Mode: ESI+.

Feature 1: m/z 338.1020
strong (>30%): 338.1015 [C19H16NO5+ precursor]
medium (5-30%): 306.0762 [C18H12NO4+ (CH4O lost)] 323.0786 [C18H13NO5+•]
weak (<5%): 278.0829 295.0830 305.0683 310.0717 310.1076 [C18H16NO4+ (CO lost)] 320.0929 [C19H14NO4+ (H2O lost)] 323.1133
Annotation: Composition C19H16NO5+; not identified further. CE 27.5.

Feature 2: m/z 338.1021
strong (>30%): 323.0788 [C18H13NO5+•] 338.1019 [C19H16NO5+ precursor]
medium (5-30%): 308.0557 [C17H10NO5+ (C2H6 lost)] 322.1053 323.1134
weak (<5%): 294.1103 306.1123 308.0911
Annotation: The ion is best explained as C19H16NO5+. CE 27.5.

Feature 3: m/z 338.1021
strong (>30%): 323.0786 [C18H13NO5+•] 338.1019 [C19H16NO5+ precursor]
medium (5-30%): 295.0838 [C17H13NO4+•]
weak (<5%): 99.0444 [C5H7O2+] 141.0912 310.1059
Annotation: Composition C19H16NO5+; not identified further. CE 27.5.

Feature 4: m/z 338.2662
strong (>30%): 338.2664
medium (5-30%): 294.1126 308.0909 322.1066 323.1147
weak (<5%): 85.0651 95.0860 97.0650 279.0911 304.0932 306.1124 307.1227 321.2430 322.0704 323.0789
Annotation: Unknown. CE 27.5.

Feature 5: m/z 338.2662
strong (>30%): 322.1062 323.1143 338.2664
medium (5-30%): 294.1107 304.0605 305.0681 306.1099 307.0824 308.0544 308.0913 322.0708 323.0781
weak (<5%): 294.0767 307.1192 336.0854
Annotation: Not annotated. CE 27.5.

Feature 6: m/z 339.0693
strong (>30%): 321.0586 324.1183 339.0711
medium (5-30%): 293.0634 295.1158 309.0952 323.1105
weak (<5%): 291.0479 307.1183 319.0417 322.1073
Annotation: Not annotated. CE 27.5.

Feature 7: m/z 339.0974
strong (>30%): 293.0917 [C17H13N2O3+ (CH2O2 lost)] 321.0868 [C18H13N2O4+ (H2O lost)] 339.0984 [C18H15N2O5+ precursor]
medium (5-30%): 267.1126 [C16H15N2O2+ (C2O3 lost)] 294.1008 322.0973 324.1107
Annotation: Composition C18H15N2O5+; not identified further. CE 27.5.

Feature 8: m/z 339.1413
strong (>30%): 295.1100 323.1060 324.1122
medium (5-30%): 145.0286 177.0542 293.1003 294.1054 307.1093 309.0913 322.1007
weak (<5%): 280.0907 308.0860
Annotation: Unassigned. CE 27.5.

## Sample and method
Species named by the depositors: Coptis chinensis
Mass spectrometer: Q Exactive
Dataset: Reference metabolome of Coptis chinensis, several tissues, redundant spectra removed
